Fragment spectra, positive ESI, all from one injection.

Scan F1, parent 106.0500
STRONG [10-100%]: 60.045 [C2H6NO+ (CH2O2 lost)], 64.927, 88.039 [C3H6NO2+ (H2O lost)]
WEAK [0-10%]: 106.050 [C3H8NO3+ (precursor)]
-> Ion C3H8NO3+, likely [M+H]+ of C3H7NO3; structure open. Class: Carboxylic acids and derivatives. Confidence 0.97. Observed at 112 s. Collision energy 30.
Possible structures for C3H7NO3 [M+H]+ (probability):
  0.41 SERINE, NC(CO)C(=O)O
  0.59 something else

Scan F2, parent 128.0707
STRONG [10-100%]: 128.071 [C6H10NO2+ (precursor)], 82.065 [C5H8N+ (CH2O2 lost)], 100.076 [C5H10NO+ (CO lost)], 110.060 [C6H8NO+ (H2O lost)], 84.045 [C4H6NO+ (C2H4O lost)]
WEAK [0-10%]: 83.086
-> Ion C6H10NO2+, likely [M+H]+ of C6H9NO2; structure open. Confidence 0.84. Observed at 109 s. Collision energy 30.

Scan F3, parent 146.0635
STRONG [10-100%]: 146.063 [C6H12NOS+ (precursor)], 61.011 [C2H5S+ (C4H7NO lost)], 55.055 [C4H7+ (C2H5NOS lost)], 101.042 [C5H9S+ (CH3NO lost)], 87.026 [C4H7S+ (C2H5NO lost)], 98.060 [C5H8NO+ (CH4S lost)], 82.065 [C5H8N+ (CH4OS lost)], 65.006 [CH5OS+ (C5H7N lost)], 129.036 [C6H9OS+ (NH3 lost)], 121.966
-> Composition C6H12NOS+; not identified further. Class: Sulfoxides. Confidence 1.00. Observed at 111 s. Collision energy 30.

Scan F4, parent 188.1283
STRONG [10-100%]: 170.118 [C9H16NO2+ (H2O lost)], 125.096 [C8H13O+ (CH5NO2 lost)], 170.082, 107.086 [C8H11+ (CH7NO3 lost)], 142.123 [C8H16NO+ (CH2O2 lost)], 97.101 [C7H13+ (C2H5NO3 lost)], 124.112 [C8H14N+ (CH2O2 + H2O lost)], 135.081 [C9H11O+ (2 H2O + NH3 lost)], 153.091 [C9H13O2+ (H2O + NH3 lost)]
WEAK [0-10%]: 83.086 [C6H11+]
-> Ion C9H18NO3+, likely [M+H]+ of C9H17NO3; structure open. Class: Fatty Acyls. Confidence 0.96. Observed at 107 s. Collision energy 30.
Possible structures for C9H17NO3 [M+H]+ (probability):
  0.35 9-amino-9-oxononanoic acid, NC(=O)CCCCCCCC(=O)O
  0.07 8-amino-7-oxononanoic acid, CC(N)C(=O)CCCCCC(=O)O
  0.05 8-amino-2-methyl-8-oxooctanoic acid, CC(CCCCCC(N)=O)C(=O)O
  0.53 something else

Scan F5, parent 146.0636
STRONG [10-100%]: 146.063 [C6H12NOS+ (precursor)], 55.055 [C4H7+ (C2H5NOS lost)], 61.011 [C2H5S+ (C4H7NO lost)], 101.042 [C5H9S+ (CH3NO lost)], 82.065 [C5H8N+ (CH4OS lost)], 98.060 [C5H8NO+ (CH4S lost)], 87.027 [C4H7S+ (C2H5NO lost)], 65.006 [CH5OS+ (C5H7N lost)], 81.033 [C5H5O+ (CH7NS lost)]
WEAK [0-10%]: 75.026 [C3H7S+ (C3H5NO lost)]
-> Composition C6H12NOS+; not identified further. Class: Sulfoxides. Confidence 1.00. Observed at 108 s. Collision energy 30.

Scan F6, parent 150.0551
STRONG [10-100%]: 150.055 [C8H8NO2+ (precursor)], 94.065 [C6H8N+ (C2O2 lost)], 122.060 [C7H8NO+ (CO lost)]
WEAK [0-10%]: 106.065 [C7H8N+ (CO2 lost)], 67.054 [C5H7+ (C3HNO2 lost)], 86.096, 86.060, 131.005
-> Composition C8H8NO2+; not identified further. Class: Pyridines and derivatives. Confidence 1.00. Observed at 108 s. Collision energy 30.

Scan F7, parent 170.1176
STRONG [10-100%]: 97.101 [C7H13+ (C2H3NO2 lost)], 125.096 [C8H13O+ (CH3NO lost)], 170.118 [C9H16NO2+ (precursor)], 107.086 [C8H11+ (CH5NO2 lost)], 83.086 [C6H11+ (C3H5NO2 lost)], 142.123 [C8H16NO+ (CO lost)], 135.081 [C9H11O+ (H2O + NH3 lost)], 124.112 [C8H14N+ (CH2O2 lost)], 55.055 [C4H7+], 153.091 [C9H13O2+ (NH3 lost)]
-> Composition C9H16NO2+; not identified further. Confidence 1.00. Observed at 112 s. Collision energy 30.

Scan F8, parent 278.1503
STRONG [10-100%]: 164.071 [C9H10NO2+], 278.150 [C14H20N3O3+ (precursor)], 141.102 [C7H13N2O+], 70.065 [C4H8N+], 176.071 [C10H10NO2+], 260.139 [C14H18N3O2+ (H2O lost)], 129.102 [C6H13N2O+], 235.108 [C12H15N2O3+ (C2H5N lost)], 247.109
WEAK [0-10%]: 127.087 [C6H11N2O+]
-> Ion C14H20N3O3+, likely [M+H]+ of C14H19N3O3; structure open. Confidence 0.92. Observed at 107 s. Collision energy 30.

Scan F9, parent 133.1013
STRONG [10-100%]: 133.101 [C10H13+ (precursor)], 105.070 [C8H9+ (C2H4 lost)]
WEAK [0-10%]: 91.054 [C7H7+ (C3H6 lost)], 131.086, 118.078 [C9H10+•], 93.070 [C7H9+ (C3H4 lost)], 117.070 [C9H9+ (CH4 lost)], 79.054 [C6H7+ (C4H6 lost)], 55.055
-> Composition C10H13+; not identified further. Confidence 1.00. Observed at 116 s. Collision energy 30.

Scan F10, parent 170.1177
STRONG [10-100%]: 125.096 [C8H13O+ (CH3NO lost)], 97.101 [C7H13+ (C2H3NO2 lost)], 170.117 [C9H16NO2+ (precursor)], 107.086 [C8H11+ (CH5NO2 lost)], 83.086 [C6H11+ (C3H5NO2 lost)], 142.123 [C8H16NO+ (CO lost)], 135.081 [C9H11O+ (H2O + NH3 lost)], 124.112 [C8H14N+ (CH2O2 lost)], 55.055 [C4H7+], 153.091 [C9H13O2+ (NH3 lost)]
-> Composition C9H16NO2+; not identified further. Confidence 1.00. Observed at 115 s. Collision energy 30.

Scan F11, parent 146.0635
STRONG [10-100%]: 146.063 [C6H12NOS+ (precursor)], 55.055 [C4H7+ (C2H5NOS lost)], 101.042 [C5H9S+ (CH3NO lost)], 61.011 [C2H5S+ (C4H7NO lost)], 82.065 [C5H8N+ (CH4OS lost)], 87.026 [C4H7S+ (C2H5NO lost)], 98.060 [C5H8NO+ (CH4S lost)], 65.006 [CH5OS+ (C5H7N lost)], 121.966, 81.034 [C5H5O+ (CH7NS lost)]
-> Composition C6H12NOS+; not identified further. Confidence 0.99. Observed at 114 s. Collision energy 30.

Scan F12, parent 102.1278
STRONG [10-100%]: 102.128 [C6H16N+ (precursor)], 74.097 [C4H12N+ (C2H4 lost)]
WEAK [0-10%]: 58.065 [C3H8N+ (C3H8 lost)], 85.028, 72.081 [C4H10N+ (C2H6 lost)], 60.045, 56.050
-> Composition C6H16N+; not identified further. Class: Organonitrogen compounds. Confidence 0.99. Observed at 114 s. Collision energy 30.

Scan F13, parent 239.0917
STRONG [10-100%]: 147.044 [C9H7O2+ (C3H8O3 lost)], 119.049 [C8H7O+], 95.049 [C6H7O+], 179.070 [C10H11O3+ (C2H4O2 lost)]
WEAK [0-10%]: 91.054 [C7H7+], 239.091 [C12H15O5+ (precursor)], 151.076 [C9H11O2+ (C3H4O3 lost)], 137.060, 89.060, 109.065
-> Composition C12H15O5+; not identified further. Confidence 1.00. Observed at 110 s. Collision energy 30.

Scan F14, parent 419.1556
STRONG [10-100%]: 127.039 [C6H7O3+], 155.070 [C8H11O3+], 95.049 [C6H7O+], 147.044 [C9H7O2+], 109.028 [C6H5O2+], 85.029 [C4H5O2+], 123.044 [C7H7O2+], 179.070 [C10H11O3+], 239.091 [C12H15O5+], 81.034 [C5H5O+]
-> Ion C18H27O11+, likely [M+H]+ of C18H26O11; structure open. Confidence 0.88. Observed at 114 s. Collision energy 30.

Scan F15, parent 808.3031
STRONG [10-100%]: 177.055 [C10H9O3+], 535.182 [C26H31O12+], 355.118 [C20H19O6+]
WEAK [0-10%]: 201.055 [C12H9O3+], 487.161 [C25H27O10+], 325.107 [C19H17O5+], 145.029 [C9H5O2+], 179.070 [C10H11O3+], 339.107 [C16H19O8+], 517.172 [C26H29O11+]
-> Ion C38H50NO18+, likely [M+NH4]+ of C38H46O18; structure open. Confidence 0.96. Observed at 108 s. Collision energy 30.

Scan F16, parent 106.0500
STRONG [10-100%]: 60.045 [C2H6NO+ (CH2O2 lost)], 64.927, 88.039 [C3H6NO2+ (H2O lost)]
WEAK [0-10%]: 106.050 [C3H8NO3+ (precursor)]
-> Ion C3H8NO3+, likely [M+H]+ of C3H7NO3; structure open. Class: Carboxylic acids and derivatives. Confidence 0.99. Observed at 107 s. Collision energy 30.
Possible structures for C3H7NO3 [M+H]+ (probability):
  0.41 SERINE, NC(CO)C(=O)O
  0.59 something else

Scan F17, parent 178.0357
STRONG [10-100%]: 114.037 [C5H8NS+ (CH4OS lost)], 55.055 [C4H7+], 71.990 [C2H2NS+], 119.053 [C5H11OS+ (CHNS lost)]
WEAK [0-10%]: 178.035 [C6H12NOS2+ (precursor)]
-> sulforaphane, C[S+]([O-])CCCCN=C=S or a close isomer (C6H11NOS2, [M+H]+). Class: Sulfoxides. Confidence 0.96. Observed at 110 s. Collision energy 30.
Possible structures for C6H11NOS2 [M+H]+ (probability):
  0.46 sulforaphane, C[S+]([O-])CCCCN=C=S
  0.54 something else

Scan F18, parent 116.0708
STRONG [10-100%]: 70.065 [C4H8N+ (CH2O2 lost)], 116.071 [C5H10NO2+ (precursor)], 98.060 [C5H8NO+ (H2O lost)], 74.060 [C3H8NO+ (C2H2O lost)]
WEAK [0-10%]: 55.055 [C4H7+ (CH3NO2 lost)], 71.049, 72.045, 74.096, 80.050, 57.034
-> Ion C5H10NO2+, likely [M+H]+ of C5H9NO2; structure open. Confidence 0.92. Observed at 110 s. Collision energy 30.

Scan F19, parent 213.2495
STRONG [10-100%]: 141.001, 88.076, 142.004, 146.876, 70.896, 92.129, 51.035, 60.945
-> Unknown. Observed at 115 s. Collision energy 30.

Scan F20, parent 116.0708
STRONG [10-100%]: 70.065 [C4H8N+ (CH2O2 lost)], 116.071 [C5H10NO2+ (precursor)], 74.060 [C3H8NO+ (C2H2O lost)], 98.060 [C5H8NO+ (H2O lost)]
WEAK [0-10%]: 74.096
-> Ion C5H10NO2+, likely [M+H]+ of C5H9NO2; structure open. Confidence 0.90. Observed at 113 s. Collision energy 30.
Possible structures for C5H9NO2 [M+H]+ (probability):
  0.23 Proline, O=C(O)C1CCCN1
  0.06 4-iminopentanoic acid, CC(=N)CCC(=O)O
  0.71 something else

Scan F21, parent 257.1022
STRONG [10-100%]: 147.044 [C9H7O2+], 119.049 [C8H7O+], 95.049 [C6H7O+], 179.070 [C10H11O3+ (C2H6O3 lost)], 91.054 [C7H7+], 239.092 [C12H15O5+ (H2O lost)], 137.060 [C8H9O2+]
WEAK [0-10%]: 93.070 [C7H9+], 109.065, 151.076
-> Ion C12H17O6+, likely [M+H]+ of C12H16O6; structure open. Confidence 0.94. Observed at 111 s. Collision energy 30.

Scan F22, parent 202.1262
STRONG [10-100%]: 202.126 [C10H20NOS+ (precursor)], 138.128 [C9H16N+ (CH4OS lost)], 93.070 [C7H9+]
WEAK [0-10%]: 65.006, 121.101 [C9H13+ (CH7NOS lost)], 96.081 [C6H10N+], 82.065 [C5H8N+], 79.054 [C6H7+], 95.086 [C7H11+], 81.070 [C6H9+]
-> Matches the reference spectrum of 9-methanesulfinylnonanenitrile. Formula C10H19NOS, ion [M+H]+, structure CS(=O)CCCCCCCCC#N. (Organosulfur compounds > Sulfoxides). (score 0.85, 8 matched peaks). Observed at 113 s. Collision energy 30.

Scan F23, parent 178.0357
STRONG [10-100%]: 114.037 [C5H8NS+ (CH4OS lost)], 119.053 [C5H11OS+ (CHNS lost)], 55.055 [C4H7+], 71.990 [C2H2NS+]
WEAK [0-10%]: 178.035 [C6H12NOS2+ (precursor)], 118.068 [C5H12NS+ (COS lost)]
-> C6H11NOS2, seen as [M+H]+. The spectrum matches sulforaphane, CS(=O)CCCCN=C=S (MSI level 2). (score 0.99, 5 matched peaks). Observed at 115 s. Collision energy 30.

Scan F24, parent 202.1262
STRONG [10-100%]: 202.126 [C10H20NOS+ (precursor)], 138.128 [C9H16N+ (CH4OS lost)], 93.070 [C7H9+]
WEAK [0-10%]: 65.006, 121.101 [C9H13+ (CH7NOS lost)], 96.081 [C6H10N+], 88.076, 82.065 [C5H8N+], 79.054 [C6H7+], 95.086 [C7H11+]
-> Formula C10H19NOS, ion [M+H]+. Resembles 9-methanesulfinylnonanenitrile (CS(=O)CCCCCCCCC#N) but not peak for peak; possibly an isomer. Class: Sulfoxides. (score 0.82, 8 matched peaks). Observed at 110 s. Collision energy 30.

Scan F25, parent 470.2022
STRONG [10-100%]: 217.086 [C13H13O3+], 167.070 [C9H11O3+], 81.034 [C5H5O+], 235.097 [C13H15O4+], 207.102 [C12H15O3+]
WEAK [0-10%]: 183.063, 387.788, 371.150 [C21H23O6+ (CH9NO4 lost)], 182.204, 217.991
-> Ion C22H32NO10+, likely [M+NH4]+ of C22H28O10; structure open. Confidence 0.97. Observed at 112 s. Collision energy 30.

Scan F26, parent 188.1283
STRONG [10-100%]: 170.118 [C9H16NO2+ (H2O lost)], 125.096 [C8H13O+ (CH5NO2 lost)], 107.086 [C8H11+ (CH7NO3 lost)], 124.112 [C8H14N+ (CH2O2 + H2O lost)], 142.123 [C8H16NO+ (CH2O2 lost)], 97.101 [C7H13+ (C2H5NO3 lost)], 153.091 [C9H13O2+ (H2O + NH3 lost)], 135.081 [C9H11O+ (2 H2O + NH3 lost)], 83.086 [C6H11+]
WEAK [0-10%]: 79.054 [C6H7+]
-> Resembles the [M+H]+ spectrum of Azelaic acid (O=C(O)CCCCCCCC(=O)O, m/z 189.1121); the precursor differs by +HN -O. (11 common, 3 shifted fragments) That gives C9H17NO3 ([M+H]+). The formula is firmer than the structure. Observed at 114 s. Collision energy 30.

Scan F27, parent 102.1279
STRONG [10-100%]: 102.128 [C6H16N+ (precursor)], 74.097 [C4H12N+ (C2H4 lost)]
WEAK [0-10%]: 58.065 [C3H8N+ (C3H8 lost)], 60.045, 72.081 [C4H10N+ (C2H6 lost)], 56.050, 59.991, 60.081
-> Ion C6H16N+, likely [M+H]+ of C6H15N; structure open. Class: Organonitrogen compounds. Confidence 0.91. Observed at 107 s. Collision energy 30.
Possible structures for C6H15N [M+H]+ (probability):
  0.45 Triethylamine, CCN(CC)CC
  0.55 something else

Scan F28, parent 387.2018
STRONG [10-100%]: 151.076 [C9H11O2+], 387.201 [C19H31O8+ (precursor)], 207.138 [C13H19O2+], 163.112 [C11H15O+], 85.028 [C4H5O2+], 181.123 [C11H17O2+], 145.050 [C6H9O4+], 127.039 [C6H7O3+], 123.081 [C8H11O+], 189.128 [C13H17O+]
-> Composition C19H31O8+; not identified further. Confidence 0.98. Observed at 106 s. Collision energy 30.

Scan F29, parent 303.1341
STRONG [10-100%]: 162.055 [C9H8NO2+], 303.134 [C16H19N2O4+ (precursor)], 142.086 [C7H12NO2+], 261.124 [C14H17N2O3+ (C2H2O lost)]
WEAK [0-10%]: 140.071 [C7H10NO2+], 141.078, 279.135, 137.060 [C8H9O2+], 286.107 [C16H16NO4+ (NH3 lost)], 216.102 [C13H14NO2+ (C3H5NO2 lost)]
-> Ion C16H19N2O4+, likely [M+H]+ of C16H18N2O4; structure open. Confidence 0.85. Observed at 111 s. Collision energy 30.

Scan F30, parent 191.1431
STRONG [10-100%]: 133.101 [C10H13+ (C3H6O lost)], 191.143 [C13H19O+ (precursor)], 137.096 [C9H13O+ (C4H6 lost)], 173.133 [C13H17+ (H2O lost)], 149.133 [C11H17+ (C2H2O lost)]
WEAK [0-10%]: 107.086 [C8H11+ (C5H8O lost)], 121.101 [C9H13+ (C4H6O lost)], 69.034 [C4H5O+], 109.101 [C8H13+ (C5H6O lost)], 146.060
-> Composition C13H19O+; not identified further. Confidence 1.00. Observed at 115 s. Collision energy 30.

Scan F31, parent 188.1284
STRONG [10-100%]: 170.118 [C9H16NO2+ (H2O lost)], 125.096 [C8H13O+ (CH5NO2 lost)], 107.086 [C8H11+ (CH7NO3 lost)], 142.123 [C8H16NO+ (CH2O2 lost)], 124.112 [C8H14N+ (CH2O2 + H2O lost)], 97.101 [C7H13+ (C2H5NO3 lost)], 135.081 [C9H11O+ (2 H2O + NH3 lost)], 153.091 [C9H13O2+ (H2O + NH3 lost)], 83.086 [C6H11+]
WEAK [0-10%]: 79.054 [C6H7+]
-> Ion C9H18NO3+, likely [M+H]+ of C9H17NO3; structure open. Class: Fatty Acyls. Confidence 0.97. Observed at 110 s. Collision energy 30.
Possible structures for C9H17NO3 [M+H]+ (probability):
  0.35 9-amino-9-oxononanoic acid, NC(=O)CCCCCCCC(=O)O
  0.07 8-amino-7-oxononanoic acid, CC(N)C(=O)CCCCCC(=O)O
  0.05 8-amino-2-methyl-8-oxooctanoic acid, CC(CCCCCC(N)=O)C(=O)O
  0.53 something else

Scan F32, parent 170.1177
STRONG [10-100%]: 125.096 [C8H13O+ (CH3NO lost)], 97.101 [C7H13+ (C2H3NO2 lost)], 170.118 [C9H16NO2+ (precursor)], 107.086 [C8H11+ (CH5NO2 lost)], 83.086 [C6H11+ (C3H5NO2 lost)], 142.123 [C8H16NO+ (CO lost)], 135.081 [C9H11O+ (H2O + NH3 lost)], 124.112 [C8H14N+ (CH2O2 lost)], 55.055 [C4H7+], 79.054 [C6H7+ (C3H9NO2 lost)]
-> Composition C9H16NO2+; not identified further. Confidence 1.00. Observed at 109 s. Collision energy 30.

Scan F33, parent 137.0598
STRONG [10-100%]: 137.060 [C8H9O2+ (precursor)], 91.054 [C7H7+ (CH2O2 lost)], 105.034 [C7H5O+ (CH4O lost)], 93.070 [C7H9+ (CO2 lost)], 122.073, 55.055 [C4H7+ (C4H2O2 lost)], 109.101, 73.065, 95.049 [C6H7O+ (C2H2O lost)]
WEAK [0-10%]: 105.045
-> Composition C8H9O2+; not identified further. Confidence 1.00. Observed at 115 s. Collision energy 30.

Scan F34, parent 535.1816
STRONG [10-100%]: 177.055 [C10H9O3+], 145.029 [C9H5O2+]
WEAK [0-10%]: 201.055 [C12H9O3+], 325.107 [C19H17O5+], 339.107 [C16H19O8+], 69.034, 179.070, 355.118, 137.060, 127.039
-> Composition C26H31O12+; not identified further. Confidence 0.99. Observed at 109 s. Collision energy 30.

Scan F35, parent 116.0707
STRONG [10-100%]: 116.071 [C5H10NO2+ (precursor)], 70.065 [C4H8N+ (CH2O2 lost)], 98.060 [C5H8NO+ (H2O lost)], 55.055 [C4H7+ (CH3NO2 lost)], 71.049 [C4H7O+ (CH3NO lost)], 74.060 [C3H8NO+ (C2H2O lost)]
WEAK [0-10%]: 88.076 [C4H10NO+ (CO lost)], 74.096, 55.018, 82.065
-> Ion C5H10NO2+, likely [M+H]+ of C5H9NO2; structure open. Confidence 0.94. Observed at 106 s. Collision energy 30.
Possible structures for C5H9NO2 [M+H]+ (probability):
  0.10 3-hydroxypiperidin-2-one, O=C1NCCCC1O
  0.03 1-hydroxy-3-methylpyrrolidin-2-one, CC1CCN(O)C1=O
  0.87 something else

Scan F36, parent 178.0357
STRONG [10-100%]: 114.037 [C5H8NS+ (CH4OS lost)], 55.055 [C4H7+], 119.053 [C5H11OS+ (CHNS lost)], 71.990 [C2H2NS+]
WEAK [0-10%]: 178.036 [C6H12NOS2+ (precursor)], 118.068 [C5H12NS+ (COS lost)], 88.022
-> C6H11NOS2, seen as [M+H]+. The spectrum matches sulforaphane, O=S(C)CCCCN=C=S (MSI level 2). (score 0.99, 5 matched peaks). Observed at 107 s. Collision energy 30.

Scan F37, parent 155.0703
STRONG [10-100%]: 95.049 [C6H7O+ (C2H4O2 lost)], 67.054 [C5H7+ (C3H4O3 lost)], 123.044 [C7H7O2+ (CH4O lost)]
WEAK [0-10%]: 155.070 [C8H11O3+ (precursor)], 141.055 [C7H9O3+ (CH2 lost)], 85.065 [C5H9O+ (C3H2O2 lost)], 113.060, 137.070
-> Composition C8H11O3+; not identified further. Confidence 1.00. Observed at 114 s. Collision energy 30.

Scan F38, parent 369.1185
STRONG [10-100%]: 97.029 [C5H5O2+], 207.065 [C11H11O4+], 175.039 [C10H7O3+], 85.029 [C4H5O2+], 127.039 [C6H7O3+]
WEAK [0-10%]: 369.118 [C17H21O9+ (precursor)], 69.034 [C4H5O+], 81.034 [C5H5O+], 99.044 [C5H7O2+], 109.029
-> Composition C17H21O9+; not identified further. Class: Cinnamic acids and derivatives. Confidence 1.00. Observed at 110 s. Collision energy 30.

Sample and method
Organism: Arabidopsis thaliana
Acquired on: Thermo Q Exactive HF hybrid Orbitrap
This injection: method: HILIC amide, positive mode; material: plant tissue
Title: Arabidopsis Nit1 knockout metabolomics
